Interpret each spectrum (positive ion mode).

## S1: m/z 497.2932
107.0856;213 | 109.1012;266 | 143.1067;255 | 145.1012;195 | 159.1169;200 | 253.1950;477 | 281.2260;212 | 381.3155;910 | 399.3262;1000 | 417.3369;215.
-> Composition C27H45O6S+; not identified further. Class: Steroids and steroid derivatives. Estimated probability 1.00. Elutes at 4.3 min.
Fragment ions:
- 417.3369 C27H45O3+ (SO3 lost)
- 399.3262 C27H43O2+ (H2O4S lost)
- 281.2260 C21H29+
- 253.1950 C19H25+
- 159.1169 C12H15+
- 145.1012 C11H13+
- 143.1067 C8H15O2+
- 109.1012 C8H13+
- 107.0856 C8H11+

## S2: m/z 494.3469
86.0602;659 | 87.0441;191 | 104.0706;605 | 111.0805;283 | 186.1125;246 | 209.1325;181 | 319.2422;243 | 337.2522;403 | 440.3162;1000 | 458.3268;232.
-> C28H48NO6+; most likely C28H47NO6 as [M+H]+. No structure assigned. Class: Steroids and steroid derivatives. Estimated probability 0.97. Elutes at 4.6 min.
Fragment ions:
- 458.3268 C28H44NO4+ (2 H2O lost)
- 440.3162 C28H42NO3+ (3 H2O lost)
- 209.1325 C16H17+
- 186.1125 C9H16NO3+
- 111.0805 C7H11O+
- 104.0706 C4H10NO2+
- 87.0441 C4H7O2+
- 86.0602 C4H8NO+

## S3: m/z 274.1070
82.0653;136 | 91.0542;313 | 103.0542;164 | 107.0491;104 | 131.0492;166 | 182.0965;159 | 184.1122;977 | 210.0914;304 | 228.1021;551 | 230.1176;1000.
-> C15H16NO4+; most likely C15H15NO4 as [M+H]+. No structure assigned. Class: Phenylpropanoic acids. Estimated probability 0.99. Elutes at 4.3 min.
Candidates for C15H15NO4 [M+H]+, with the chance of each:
- Cc1ccc(C(=O)O)n1C(Cc1ccccc1)C(=O)O (in silico), p=9%
- 3,4-dimethyl-4-phenyl-1H-pyridine-2,6-dicarboxylic acid, CC1=C(C(=O)O)NC(C(=O)O)=CC1(C)c1ccccc1, p=3%
- CC1=C(C(=O)O)C(c2ccccc2)C(C)C(C(=O)O)=N1, p=3%
- something else, p=85%
Fragment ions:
- 230.1176 C14H16NO2+ (CO2 lost)
- 228.1021 C14H14NO2+ (CH2O2 lost)
- 210.0914 C14H12NO+ (CH2O2 + H2O lost)
- 184.1122 C13H14N+ (C2H2O4 lost)
- 182.0965 C13H12N+ (C2H4O4 lost)
- 131.0492 C9H7O+
- 107.0491 C7H7O+
- 103.0542 C8H7+
- 91.0542 C7H7+
- 82.0653 C5H8N+

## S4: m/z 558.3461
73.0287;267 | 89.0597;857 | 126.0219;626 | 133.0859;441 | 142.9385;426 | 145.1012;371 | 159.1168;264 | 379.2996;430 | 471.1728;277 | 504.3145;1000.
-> C29H52NO7S+; most likely C29H51NO7S as [M+H]+. No structure assigned. Class: Steroids and steroid derivatives. Estimated probability 0.93. Elutes at 4.5 min.
Fragment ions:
- 504.3145 C29H46NO4S+ (3 H2O lost)
- 379.2996 C27H39O+
- 159.1168 C12H15+
- 145.1012 C11H13+
- 126.0219 C2H8NO3S+
- 73.0287 C3H5O2+

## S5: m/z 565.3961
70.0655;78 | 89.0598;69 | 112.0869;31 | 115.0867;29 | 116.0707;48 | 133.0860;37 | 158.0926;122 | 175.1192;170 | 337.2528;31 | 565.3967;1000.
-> C30H52N4O6, seen as [M+H]+. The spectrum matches Arg-CA, CC(CCC(=O)NC(CCCN=C(N)N)C(=O)O)C1CCC2C3C(O)CC4CC(O)CCC4(C)C3CC(O)C12C (MSI level 2). Elutes at 4.3 min.
Fragment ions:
- 565.3967 precursor
- 175.1192 C6H15N4O2+ from *NC(CCCN=C(N)N)C(=O)O
- 158.0926 C6H12N3O2+ from *C(CCCN=C(N)N)C(=O)O
- 116.0707 C5H10NO2+
- 115.0867 C5H11N2O+
- 112.0869 C5H10N3+
- 70.0655 C4H8N+

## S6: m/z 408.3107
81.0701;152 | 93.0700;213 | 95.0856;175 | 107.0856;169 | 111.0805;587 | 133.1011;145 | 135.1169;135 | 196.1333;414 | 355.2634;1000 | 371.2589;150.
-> Composition C24H42NO4+; not identified further. Class: Steroids and steroid derivatives. Estimated probability 1.00. Elutes at 4.2 min.
Fragment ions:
- 355.2634 C24H35O2+ (2 H2O + NH3 lost)
- 196.1333 C11H18NO2+
- 135.1169 C10H15+
- 111.0805 C7H11O+
- 107.0856 C8H11+
- 95.0856 C7H11+
- 93.0700 C7H9+
- 81.0701 C6H9+

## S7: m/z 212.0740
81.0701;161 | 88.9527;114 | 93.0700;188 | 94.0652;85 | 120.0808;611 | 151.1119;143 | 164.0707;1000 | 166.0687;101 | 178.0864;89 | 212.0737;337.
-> Composition C10H14NO2S+; not identified further. Estimated probability 0.98. Elutes at 4.4 min.
Fragment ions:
- 212.0737 precursor
- 178.0864 C10H12NO2+ (H2S lost)
- 166.0687 C9H12NS+ (CH2O2 lost)
- 164.0707 C9H10NO2+ (CH4S lost)
- 120.0808 C8H10N+ (C2H4O2S lost)
- 94.0652 C6H8N+
- 93.0700 C7H9+
- 81.0701 C6H9+

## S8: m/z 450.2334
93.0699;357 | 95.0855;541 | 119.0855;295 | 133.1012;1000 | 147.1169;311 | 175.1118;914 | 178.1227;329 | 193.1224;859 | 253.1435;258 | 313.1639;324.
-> Composition C20H36NO10+; not identified further. Estimated probability 0.99. Elutes at 4.5 min.
Fragment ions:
- 313.1639 C16H25O6+
- 253.1435 C14H21O4+
- 193.1224 C12H17O2+
- 178.1227 C11H16NO+
- 175.1118 C12H15O+
- 147.1169 C11H15+
- 119.0855 C9H11+
- 95.0855 C7H11+
- 93.0699 C7H9+

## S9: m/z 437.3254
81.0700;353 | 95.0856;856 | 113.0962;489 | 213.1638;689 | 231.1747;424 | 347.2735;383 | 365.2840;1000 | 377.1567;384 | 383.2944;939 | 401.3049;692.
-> C26H45O5+; most likely C26H44O5 as [M+H]+. No structure assigned. Class: Steroids and steroid derivatives. Estimated probability 0.77. Elutes at 4.5 min.
Fragment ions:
- 401.3049 C26H41O3+ (2 H2O lost)
- 383.2944 C26H39O2+ (3 H2O lost)
- 365.2840 C26H37O+ (H8O4 lost)
- 347.2735 C26H35+ (H10O5 lost)
- 231.1747 C16H23O+
- 213.1638 C16H21+
- 113.0962 C7H13O+
- 95.0856 C7H11+
- 81.0700 C6H9+

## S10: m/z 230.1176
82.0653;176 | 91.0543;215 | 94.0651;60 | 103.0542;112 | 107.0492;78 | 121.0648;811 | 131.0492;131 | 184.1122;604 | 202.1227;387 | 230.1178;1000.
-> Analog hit: 3-phenyl-2-pyrrolylpropanoic acid | O=C(O)C(Cc1ccccc1)n1cccc1 | [M+H]+ | delta +14.0157 | +CH2. (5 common, 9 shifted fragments) Likely C14H15NO2, observed as [M+H]+. The link is tentative. Elutes at 4.3 min.
Fragment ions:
- 230.1178 precursor
- 202.1227 C13H16NO+ (CO lost)
- 184.1122 C13H14N+ (CH2O2 lost)
- 131.0492 C9H7O+ (C5H9NO lost)
- 121.0648 C8H9O+
- 107.0492 C7H7O+
- 103.0542 C8H7+
- 94.0651 C6H8N+
- 91.0543 C7H7+
- 82.0653 C5H8N+

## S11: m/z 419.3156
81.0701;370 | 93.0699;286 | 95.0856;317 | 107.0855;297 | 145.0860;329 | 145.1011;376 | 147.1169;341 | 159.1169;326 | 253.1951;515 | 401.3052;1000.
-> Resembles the [M+H-H2O]+ spectrum of Deoxycholic acid (CC(CCC(=O)O)C1CCC2C3CCC4CC(O)CCC4(C)C3CC(O)C12C, m/z 375.2894); the precursor differs by +C2H4O. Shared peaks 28, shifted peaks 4. That gives C26H43O4+. Treat the relationship as a lead only. Elutes at 4.4 min.
Fragment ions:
- 401.3052 C26H41O3+ (H2O lost)
- 159.1169 C12H15+
- 147.1169 C11H15+
- 145.1011 C11H13+
- 107.0855 C8H11+
- 95.0856 C7H11+
- 93.0699 C7H9+
- 81.0701 C6H9+

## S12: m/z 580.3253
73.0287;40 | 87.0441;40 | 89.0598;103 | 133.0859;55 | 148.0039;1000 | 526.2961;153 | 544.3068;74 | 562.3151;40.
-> C29H51NNaO7S+; most likely C29H51NO7S as [M+Na]+. No structure assigned. Class: Steroids and steroid derivatives. Estimated probability 0.99. Elutes at 4.5 min.
Fragment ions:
- 148.0039 C2H7NNaO3S+
- 73.0287 C3H5O2+

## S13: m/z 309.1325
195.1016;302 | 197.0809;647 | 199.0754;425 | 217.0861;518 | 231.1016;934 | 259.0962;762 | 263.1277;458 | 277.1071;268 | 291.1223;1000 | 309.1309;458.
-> Ion C16H21O6+; neutral C16H20O6, RDBE 7; structure open. Elutes at 4.4 min.
Fragment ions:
- 309.1309 precursor
- 291.1223 C16H19O5+ (H2O lost)
- 277.1071 C15H17O5+ (CH4O lost)
- 263.1277 C15H19O4+ (CH2O2 lost)
- 259.0962 C15H15O4+ (CH6O2 lost)
- 231.1016 C14H15O3+ (C2H6O3 lost)
- 217.0861 C13H13O3+ (C3H8O3 lost)
- 199.0754 C13H11O2+
- 197.0809 C10H13O4+
- 195.1016 C11H15O3+

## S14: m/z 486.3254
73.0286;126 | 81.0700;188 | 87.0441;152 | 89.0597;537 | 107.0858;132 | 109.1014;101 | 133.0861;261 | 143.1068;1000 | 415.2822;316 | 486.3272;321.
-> C22H48NO10+; most likely C22H44O10 as [M+NH4]+. No structure assigned. Estimated probability 0.94. Elutes at 4.4 min.
Candidates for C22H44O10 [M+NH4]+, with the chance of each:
- CCCCCC(=O)OCCOCCOCCOCCOCCOCCOCCOCCO, p=53%
- something else, p=47%
Fragment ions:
- 486.3272 precursor
- 143.1068 C8H15O2+
- 109.1014 C8H13+
- 107.0858 C8H11+
- 89.0597 C4H9O2+
- 87.0441 C4H7O2+
- 81.0700 C6H9+
- 73.0286 C3H5O2+

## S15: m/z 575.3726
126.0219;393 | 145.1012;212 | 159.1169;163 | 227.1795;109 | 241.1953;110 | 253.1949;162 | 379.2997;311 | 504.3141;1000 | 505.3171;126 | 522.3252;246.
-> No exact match. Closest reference: trihydroxycholestanoic acid, CC(CCCC(C)C1CCC2C3C(O)CC4CC(O)CCC4(C)C3CC(O)C12C)C(=O)O ([M+NH4]+ 468.3684), shifted by +107.0041 (+C2H5NO2S). 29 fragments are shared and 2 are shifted. Formula C29H51NO7S, [M+NH4]+. Suggests taurine added as an amide. Treat the relationship as a lead only. Elutes at 4.5 min.
Fragment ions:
- 522.3252 C29H48NO5S+ (2 H2O + NH3 lost)
- 504.3141 C29H46NO4S+ (H9NO3 lost)
- 253.1949 C19H25+
- 241.1953 C18H25+
- 227.1795 C17H23+
- 159.1169 C12H15+
- 145.1012 C11H13+

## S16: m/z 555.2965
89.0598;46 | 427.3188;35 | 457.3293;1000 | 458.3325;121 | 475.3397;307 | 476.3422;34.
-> C27H48NaO8S+; most likely C27H48O8S as [M+Na]+. No structure assigned. Class: Steroids and steroid derivatives. Estimated probability 0.93. Elutes at 4.3 min.
Fragment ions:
- 475.3397 C27H48NaO5+ (SO3 lost)
- 457.3293 C27H46NaO4+ (H2O4S lost)

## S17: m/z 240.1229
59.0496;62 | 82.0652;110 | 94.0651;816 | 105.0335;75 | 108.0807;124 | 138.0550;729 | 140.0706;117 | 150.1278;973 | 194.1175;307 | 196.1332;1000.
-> C12H18NO4+; most likely C12H17NO4 as [M+H]+. No structure assigned. Estimated probability 0.76. Elutes at 4.2 min.
Fragment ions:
- 196.1332 C11H18NO2+ (CO2 lost)
- 194.1175 C11H16NO2+ (CH2O2 lost)
- 150.1278 C10H16N+ (C2H2O4 lost)
- 140.0706 C7H10NO2+
- 138.0550 C7H8NO2+
- 108.0807 C7H10N+
- 105.0335 C7H5O+
- 94.0651 C6H8N+
- 82.0652 C5H8N+
- 59.0496 C3H7O+

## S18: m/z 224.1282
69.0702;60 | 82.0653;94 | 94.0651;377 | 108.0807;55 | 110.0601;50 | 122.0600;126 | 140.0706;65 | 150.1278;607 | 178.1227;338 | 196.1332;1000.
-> Composition C12H18NO3+; not identified further. Class: Carboxylic acids and derivatives. Estimated probability 1.00. Elutes at 4.3 min.
Fragment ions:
- 196.1332 C11H18NO2+ (CO lost)
- 178.1227 C11H16NO+ (CH2O2 lost)
- 150.1278 C10H16N+ (C2H2O3 lost)
- 140.0706 C7H10NO2+ (C5H8O lost)
- 122.0600 C7H8NO+
- 110.0601 C6H8NO+
- 108.0807 C7H10N+
- 94.0651 C6H8N+
- 82.0653 C5H8N+
- 69.0702 C5H9+

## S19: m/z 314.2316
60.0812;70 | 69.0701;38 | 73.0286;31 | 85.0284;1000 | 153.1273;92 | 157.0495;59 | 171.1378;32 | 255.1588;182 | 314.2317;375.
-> CAR 10:1, C17H32NO4, [M]+ (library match). Belongs to acylcarnitine. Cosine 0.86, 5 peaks. Elutes at 4.6 min.
Fragment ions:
- 314.2317 precursor
- 255.1588 C14H23O4+ (C3H9N lost)
- 153.1273 C10H17O+
- 85.0284 C4H5O2+
- 60.0812 C3H10N+

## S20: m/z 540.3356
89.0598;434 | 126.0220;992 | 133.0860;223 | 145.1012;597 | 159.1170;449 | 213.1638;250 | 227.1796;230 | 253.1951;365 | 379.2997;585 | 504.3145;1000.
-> Composition C29H50NO6S+; not identified further. Class: Steroids and steroid derivatives. Estimated probability 0.99. Elutes at 4.5 min.
Candidates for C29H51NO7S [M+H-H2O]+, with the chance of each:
- CC(CCCC(C)C1CCC2C3C(O)CC4CC(O)CCC4(C)C3CC(O)C12C)C(=O)NCCS(=O)(=O)O, p=26%
- something else, p=74%
Fragment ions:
- 504.3145 C29H46NO4S+ (2 H2O lost)
- 379.2997 C27H39O+
- 253.1951 C19H25+
- 227.1796 C17H23+
- 213.1638 C16H21+
- 159.1170 C12H15+
- 145.1012 C11H13+
- 126.0220 C2H8NO3S+

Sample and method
Organism: Homo sapiens
MS platform: Q Exactive
Study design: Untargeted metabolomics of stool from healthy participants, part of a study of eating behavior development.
Material: stool
Clinical group: healthy
Method: C18 RP-UHPLC, Q Exactive, positive mode
Extract: ethanol-water (9:1)
Dataset: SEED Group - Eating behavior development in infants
